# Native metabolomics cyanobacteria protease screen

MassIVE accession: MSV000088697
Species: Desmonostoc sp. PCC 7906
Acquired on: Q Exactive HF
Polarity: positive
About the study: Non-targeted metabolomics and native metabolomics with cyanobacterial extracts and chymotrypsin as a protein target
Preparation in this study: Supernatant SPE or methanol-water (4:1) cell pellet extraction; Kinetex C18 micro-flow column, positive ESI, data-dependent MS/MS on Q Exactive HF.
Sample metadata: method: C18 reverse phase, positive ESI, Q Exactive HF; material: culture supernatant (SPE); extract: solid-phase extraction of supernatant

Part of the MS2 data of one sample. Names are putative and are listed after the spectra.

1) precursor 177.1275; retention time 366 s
59.050 [62] [C3H7O+]; 91.055 [6] [C7H7+ loss of C5H10O]; 93.070 [4] [C7H9+ loss of C5H8O]; 116.967 [3]; 117.070 [7] [C9H9+ loss of C3H8O]; 119.086 [7] [C9H11+ loss of C3H6O]; 121.101 [4] [C9H13+ loss of C3H4O]; 130.982 [3]; 131.085 [21] [C10H11+ loss of C2H6O]; 149.096 [11] [C10H13O+ loss of C2H4]; 159.117 [20] [C12H15+ loss of H2O]; 177.127 [100] [C12H17O+ (precursor)]
2) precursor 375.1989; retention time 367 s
78.927 [3]; 236.776 [3]; 317.194 [18] [C14H30NaO6+ loss of C2H2O2]; 375.199 [100] [C16H32NaO8+ (precursor)]
3) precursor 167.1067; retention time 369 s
79.055 [25] [C6H7+ loss of C4H8O2]; 91.055 [6] [C7H7+ loss of C3H8O2]; 93.070 [16] [C7H9+ loss of C3H6O2]; 105.070 [11] [C8H9+ loss of C2H6O2]; 107.086 [100] [C8H11+ loss of C2H4O2]; 121.064 [5] [C8H9O+ loss of C2H6O]; 121.101 [26] [C9H13+ loss of CH2O2]; 131.086 [16] [C10H11+ loss of 2 H2O]; 149.096 [25] [C10H13O+ loss of H2O]; 167.106 [8] [C10H15O2+ (precursor)]
4) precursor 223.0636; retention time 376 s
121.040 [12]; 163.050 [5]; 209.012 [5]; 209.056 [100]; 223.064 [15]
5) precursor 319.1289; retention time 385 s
67.055 [18] [C5H7+]; 97.863 [4]; 136.075 [12] [C8H10NO+]; 138.055 [37] [C7H8NO2+]; 164.071 [13] [C9H10NO2+]; 186.092 [5] [C12H12NO+]; 200.072 [9] [C12H10NO2+]; 201.101 [4]; 203.168 [5]; 214.085 [9]; 228.101 [10]; 228.126 [6]; 242.082 [36] [C14H12NO3+ loss of C2H7NO2]; 246.076 [13] [C13H12NO4+ loss of C3H7NO]; 255.113 [13] [C15H15N2O2+ loss of CH2O2 + H2O]; 256.097 [100] [C15H14NO3+ loss of CH5NO2]; 273.122 [38]; 274.105 [7]; 284.092 [15] [C16H14NO4+ loss of H2O + NH3]; 302.103 [12] [C16H16NO5+ loss of NH3]; 319.130 [9] [C16H19N2O5+ (precursor)]
6) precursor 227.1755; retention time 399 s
72.045 [6] [C3H6NO+]; 86.097 [100] [C5H12N+]; 114.091 [15] [C6H12NO+]; 154.159 [12] [C10H20N+ loss of C2H3NO2]; 182.154 [25] [C11H20NO+ loss of CH3NO]; 199.180 [9] [C11H23N2O+ loss of CO]; 227.176 [28] [C12H23N2O2+ (precursor)]
7) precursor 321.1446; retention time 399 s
63.095 [4]; 140.070 [24] [C7H10NO2+]; 164.071 [5] [C9H10NO2+]; 197.988 [5]; 202.126 [5]; 216.064 [8]; 230.117 [12]; 234.076 [9] [C12H12NO4+ loss of C4H9NO]; 244.097 [14] [C14H14NO3+ loss of C2H7NO2]; 248.092 [14] [C13H14NO4+ loss of C3H7NO]; 257.129 [9] [C15H17N2O2+ loss of CH2O2 + H2O]; 258.112 [100] [C15H16NO3+ loss of CH5NO2]; 275.139 [18] [C15H19N2O3+ loss of CH2O2]; 276.123 [12] [C15H18NO4+ loss of CH3NO]; 286.108 [16] [C16H16NO4+ loss of H2O + NH3]; 303.338 [6]; 304.118 [8]
8) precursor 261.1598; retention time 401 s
124.076 [25] [C7H10NO+]; 126.092 [20] [C7H12NO+]; 136.076 [40] [C8H10NO+]; 138.091 [100] [C8H12NO+]; 218.066 [8]
9) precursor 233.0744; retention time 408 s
88.022 [100] [C3H6NS+]; 116.017 [44] [C4H6NOS+]; 130.065 [24] [C9H8N+]; 145.076 [9] [C9H9N2+ loss of C3H4OS]; 205.079 [26] [C11H13N2S+ loss of CO]; 215.064 [5] [C12H11N2S+ loss of H2O]; 233.074 [22] [C12H13N2OS+ (precursor)]
10) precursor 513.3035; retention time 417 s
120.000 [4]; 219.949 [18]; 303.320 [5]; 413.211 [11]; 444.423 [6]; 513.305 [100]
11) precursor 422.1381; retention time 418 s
148.063 [4]; 195.059 [9] [C9H11N2OS+]; 213.102 [5] [C13H13N2O+]; 220.052 [4]; 220.073 [5] [C10H10N3O3+]; 224.071 [10]; 226.074 [13]; 227.081 [5] [C13H11N2O2+]; 227.117 [15]; 238.087 [5]; 240.089 [8]; 241.066 [7]; 241.097 [20] [C14H13N2O2+]; 255.113 [100] [C15H15N2O2+]; 268.085 [5] [C9H18NO6S+]; 273.123 [8]; 283.107 [38] [C13H17NO6+•]; 301.118 [70] [C16H17N2O4+]
12) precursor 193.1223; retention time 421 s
69.070 [4] [C5H9+]; 79.055 [5] [C6H7+]; 81.070 [5] [C6H9+]; 91.055 [21] [C7H7+]; 93.070 [7] [C7H9+]; 105.070 [40] [C8H9+ loss of C4H8O2]; 109.065 [5] [C7H9O+ loss of C5H8O]; 119.086 [19] [C9H11+ loss of C3H6O2]; 131.085 [6] [C10H11+ loss of C2H6O2]; 133.065 [5] [C9H9O+ loss of C3H8O]; 133.101 [100] [C10H13+ loss of C2H4O2]; 147.117 [25] [C11H15+ loss of CH2O2]; 151.075 [6] [C9H11O2+ loss of C3H6]; 175.112 [12] [C12H15O+ loss of H2O]; 193.122 [17] [C12H17O2+ (precursor)]
13) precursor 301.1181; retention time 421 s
210.092 [6] [C14H12NO+ loss of C2H5NO3]; 213.102 [13] [C13H13N2O+ loss of C3H4O3]; 226.074 [12] [C13H10N2O2+•]; 227.080 [5]; 227.117 [28]; 237.101 [4]; 238.086 [5] [C15H12NO2+ loss of CH5NO2]; 240.090 [17] [C14H12N2O2+•]; 241.097 [57] [C14H13N2O2+ loss of C2H4O2]; 255.113 [100] [C15H15N2O2+ loss of CH2O2]; 273.123 [6]; 283.108 [41] [C16H15N2O3+ loss of H2O]; 301.117 [8] [C16H17N2O4+ (precursor)]
14) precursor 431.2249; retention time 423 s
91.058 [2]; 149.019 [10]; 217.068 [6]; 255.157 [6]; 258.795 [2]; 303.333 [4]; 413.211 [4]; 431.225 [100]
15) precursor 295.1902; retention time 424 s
81.070 [29] [C6H9+]; 93.070 [59] [C7H9+]; 95.086 [52] [C7H11+]; 97.102 [29] [C7H13+]; 105.070 [18] [C8H9+]; 107.086 [60] [C8H11+]; 119.086 [51] [C9H11+]; 121.101 [31] [C9H13+]; 123.081 [78] [C8H11O+]; 125.096 [18] [C8H13O+]; 133.101 [35] [C10H13+]; 135.081 [57] [C9H11O+]; 141.091 [31] [C8H13O2+]; 147.117 [18] [C11H15+]; 149.096 [20] [C10H13O+]; 151.075 [100] [C9H11O2+]; 153.091 [27] [C9H13O2+]; 157.101 [27] [C12H13+]; 161.096 [36] [C11H13O+]; 163.111 [23] [C11H15O+]; 167.107 [20] [C10H15O2+]; 179.107 [31] [C11H15O2+]; 213.164 [43] [C16H21+ loss of CH6O4]; 231.174 [40] [C16H23O+ loss of CH2O2 + H2O]; 241.158 [24]; 249.185 [27] [C16H25O2+ loss of CH2O2]; 259.169 [59] [C17H23O2+ loss of 2 H2O]; 277.181 [18] [C17H25O3+ loss of H2O]
16) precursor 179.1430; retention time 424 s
55.055 [7] [C4H7+]; 57.034 [11] [C3H5O+]; 59.050 [7] [C3H7O+]; 67.055 [18] [C5H7+]; 69.070 [8] [C5H9+]; 79.055 [12] [C6H7+]; 81.070 [40] [C6H9+ loss of C6H10O]; 83.050 [11] [C5H7O+ loss of C7H12]; 91.055 [19] [C7H7+ loss of C5H12O]; 93.070 [31] [C7H9+ loss of C5H10O]; 95.086 [58] [C7H11+ loss of C5H8O]; 97.065 [9] [C6H9O+ loss of C6H10]; 105.070 [28] [C8H9+ loss of C4H10O]; 107.086 [17] [C8H11+ loss of C4H8O]; 109.065 [6] [C7H9O+ loss of C5H10]; 109.101 [8] [C8H13+ loss of C4H6O]; 119.086 [78] [C9H11+ loss of C3H8O]; 121.065 [8] [C8H9O+ loss of C4H10]; 121.101 [13] [C9H13+ loss of C3H6O]; 123.080 [10] [C8H11O+ loss of C4H8]; 133.101 [42] [C10H13+ loss of C2H6O]; 135.117 [41] [C10H15+ loss of C2H4O]; 137.096 [9] [C9H13O+ loss of C3H6]; 137.108 [12]; 161.096 [7]; 161.108 [8]; 161.132 [100] [C12H17+ loss of H2O]; 179.143 [94] [C12H19O+ (precursor)]
17) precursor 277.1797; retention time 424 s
81.070 [32] [C6H9+]; 93.070 [28] [C7H9+]; 95.086 [40] [C7H11+]; 105.070 [28] [C8H9+]; 107.086 [35] [C8H11+]; 119.086 [69] [C9H11+]; 121.101 [22] [C9H13+]; 123.081 [74] [C8H11O+]; 125.096 [20] [C8H13O+]; 133.065 [20] [C9H9O+]; 133.101 [46] [C10H13+]; 135.080 [25] [C9H11O+]; 145.101 [23] [C11H13+]; 147.117 [24] [C11H15+]; 149.096 [26] [C10H13O+]; 151.075 [72] [C9H11O2+]; 157.101 [47] [C12H13+]; 161.096 [49] [C11H13O+]; 163.112 [35] [C11H15O+]; 171.117 [26] [C13H15+]; 179.106 [25] [C11H15O2+ loss of C6H10O]; 199.148 [31] [C15H19+ loss of C2H6O3]; 213.164 [78] [C16H21+ loss of CH2O2 + H2O]; 217.158 [20]; 231.174 [86] [C16H23O+ loss of CH2O2]; 241.159 [37] [C17H21O+ loss of 2 H2O]; 259.169 [100] [C17H23O2+ loss of H2O]; 277.180 [68] [C17H25O3+ (precursor)]
18) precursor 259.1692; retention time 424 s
81.070 [13] [C6H9+]; 93.070 [8] [C7H9+]; 95.086 [11] [C7H11+]; 97.065 [8] [C6H9O+]; 105.070 [11] [C8H9+]; 107.086 [11] [C8H11+]; 119.086 [17] [C9H11+]; 131.085 [9] [C10H11+]; 133.065 [11] [C9H9O+]; 133.101 [13] [C10H13+]; 143.086 [16] [C11H11+]; 145.101 [19] [C11H13+]; 147.117 [7] [C11H15+]; 157.101 [39] [C12H13+]; 159.117 [10] [C12H15+]; 161.096 [28] [C11H13O+ loss of C6H10O]; 163.111 [7] [C11H15O+ loss of C6H8O]; 171.117 [23] [C13H15+ loss of C4H8O2]; 175.112 [9] [C12H15O+ loss of C5H8O]; 185.132 [16] [C14H17+ loss of C3H6O2]; 189.127 [8] [C13H17O+ loss of C4H6O]; 199.112 [8] [C14H15O+ loss of C3H8O]; 199.148 [24] [C15H19+ loss of C2H4O2]; 213.164 [35] [C16H21+ loss of CH2O2]; 223.149 [10] [C17H19+ loss of 2 H2O]; 231.174 [31] [C16H23O+ loss of CO]; 241.158 [31] [C17H21O+ loss of H2O]; 259.169 [100] [C17H23O2+ (precursor)]
19) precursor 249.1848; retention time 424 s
55.055 [29] [C4H7+]; 69.070 [43] [C5H9+]; 79.055 [19] [C6H7+]; 81.070 [47] [C6H9+]; 93.070 [61] [C7H9+]; 95.086 [77] [C7H11+]; 97.102 [23] [C7H13+]; 105.070 [24] [C8H9+]; 107.086 [90] [C8H11+]; 109.102 [28] [C8H13+]; 119.086 [44] [C9H11+]; 121.101 [73] [C9H13+]; 123.081 [76] [C8H11O+]; 133.101 [47] [C10H13+]; 135.117 [35] [C10H15+]; 141.091 [32] [C8H13O2+]; 147.117 [41] [C11H15+]; 149.096 [18] [C10H13O+]; 151.075 [71] [C9H11O2+ loss of C7H14]; 153.091 [18] [C9H13O2+ loss of C7H12]; 167.107 [27] [C10H15O2+ loss of C6H10]; 175.148 [20] [C13H19+ loss of C3H6O2]; 179.108 [21] [C11H15O2+ loss of C5H10]; 189.164 [34] [C14H21+ loss of C2H4O2]; 193.123 [31] [C12H17O2+ loss of C4H8]; 213.164 [24] [C16H21+ loss of 2 H2O]; 231.174 [21] [C16H23O+ loss of H2O]; 249.185 [100] [C16H25O2+ (precursor)]
20) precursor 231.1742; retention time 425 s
69.070 [6] [C5H9+]; 81.070 [16] [C6H9+]; 93.070 [9] [C7H9+]; 95.086 [29] [C7H11+]; 105.070 [17] [C8H9+]; 107.086 [16] [C8H11+]; 109.101 [6] [C8H13+]; 119.086 [17] [C9H11+]; 121.101 [12] [C9H13+]; 123.080 [13] [C8H11O+]; 125.096 [8] [C8H13O+]; 131.085 [10] [C10H11+]; 133.101 [30] [C10H13+ loss of C6H10O]; 137.096 [9] [C9H13O+ loss of C7H10]; 143.085 [9] [C11H11+ loss of C5H12O]; 145.102 [11] [C11H13+ loss of C5H10O]; 147.117 [34] [C11H15+ loss of C5H8O]; 149.097 [6] [C10H13O+ loss of C6H10]; 151.112 [9] [C10H15O+ loss of C6H8]; 157.101 [46] [C12H13+ loss of C4H10O]; 161.096 [9] [C11H13O+ loss of C5H10]; 161.132 [6] [C12H17+ loss of C4H6O]; 171.117 [23] [C13H15+ loss of C3H8O]; 173.132 [14] [C13H17+ loss of C3H6O]; 175.112 [10] [C12H15O+ loss of C4H8]; 187.148 [6] [C14H19+ loss of C2H4O]; 213.164 [100] [C16H21+ loss of H2O]; 231.174 [84] [C16H23O+ (precursor)]
21) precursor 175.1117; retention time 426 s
53.984 [4]; 91.055 [11] [C7H7+ loss of C5H8O]; 93.071 [4] [C7H9+ loss of C5H6O]; 105.070 [17] [C8H9+ loss of C4H6O]; 119.086 [51] [C9H11+ loss of C3H4O]; 129.070 [15] [C10H9+ loss of C2H6O]; 131.085 [17] [C10H11+ loss of C2H4O]; 133.065 [9] [C9H9O+ loss of C3H6]; 133.084 [6]; 133.101 [22] [C10H13+ loss of C2H2O]; 142.078 [5] [C11H10+•]; 147.080 [6] [C10H11O+ loss of C2H4]; 147.117 [13] [C11H15+ loss of CO]; 157.101 [20] [C12H13+ loss of H2O]; 175.112 [100] [C12H15O+ (precursor)]
22) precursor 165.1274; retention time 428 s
55.055 [4] [C4H7+]; 67.055 [5] [C5H7+ loss of C6H10O]; 81.070 [6] [C6H9+ loss of C5H8O]; 82.942 [4]; 95.050 [100] [C6H7O+ loss of C5H10]; 95.086 [7] [C7H11+ loss of C4H6O]; 105.070 [6] [C8H9+ loss of C3H8O]; 107.086 [15] [C8H11+ loss of C3H6O]; 109.065 [25] [C7H9O+ loss of C4H8]; 109.102 [5] [C8H13+ loss of C3H4O]; 119.086 [11] [C9H11+ loss of C2H6O]; 121.101 [4] [C9H13+ loss of C2H4O]; 137.096 [4] [C9H13O+ loss of C2H4]; 141.980 [13]; 147.080 [6]; 147.117 [13] [C11H15+ loss of H2O]; 165.127 [95] [C11H17O+ (precursor)]

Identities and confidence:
1 (177.1275): Composition C12H17O+; not identified further.
2 (375.1989): Composition C16H32NaO8+; not identified further. Confidence 0.93.
3 (167.1067): Composition C10H15O2+; not identified further. Confidence 1.00.
4 (223.0636): Unknown.
5 (319.1289): Composition C16H19N2O5+; not identified further.
6 (227.1755): Composition C12H23N2O2+; not identified further. Confidence 1.00.
7 (321.1446): Composition C16H21N2O5+; not identified further. Confidence 1.00.
8 (261.1598): Ion C15H21N2O2+, likely [M+H]+ of C15H20N2O2; structure open. Confidence 0.93.
9 (233.0744): Ion C12H13N2OS+, likely [M+H]+ of C12H12N2OS; structure open. Confidence 0.97.
Ranked candidates for C12H12N2OS [M+H]+: O=C1NCCSC1c1c[nH]c2ccccc12 (in silico): 0.08 | O=C1SCCNC1c1c[nH]c2ccccc12 (in silico): 0.05 | O=CN1CCSC1c1c[nH]c2ccccc12 (in silico): 0.04 | other: 0.83
10 (513.3035): Unassigned.
11 (422.1381): Ion C19H24N3O6S+, likely [M+H]+ of C19H23N3O6S; structure open. Class: Carboxylic acids and derivatives. Confidence 0.91.
12 (193.1223): Composition C12H17O2+; not identified further. Confidence 1.00.
13 (301.1181): Composition C16H17N2O4+; not identified further. Confidence 1.00.
14 (431.2249): No confident match or formula.
15 (295.1902): Composition C17H27O4+; not identified further. Confidence 0.99.
16 (179.1430): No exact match. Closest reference: 10-Hydroxydecanoic acid, O=C(O)CCCCCCCCCO ([M+H-2H2O]+ 153.1274), shifted by +26.0157 (+C2H2). (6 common, 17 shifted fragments) That gives C12H19O+. Most simply C2H2 more (two carbons and a double bond), position undetermined. Treat the relationship as a lead only.
17 (277.1797): Composition C17H25O3+; not identified further. Confidence 1.00. May be an in-source fragment of 15.
18 (259.1692): Composition C17H23O2+; not identified further. Confidence 1.00. Possibly an in-source product of 15.
19 (249.1848): Composition C16H25O2+; not identified further. Confidence 1.00. Possibly an in-source product of 15.
20 (231.1742): Composition C16H23O+; not identified further. Co-elutes with 15, which gives this ion as a fragment: possibly formed in the source.
21 (175.1117): Composition C12H15O+; not identified further. Confidence 1.00.
22 (165.1274): Composition C11H17O+; not identified further. Confidence 1.00.
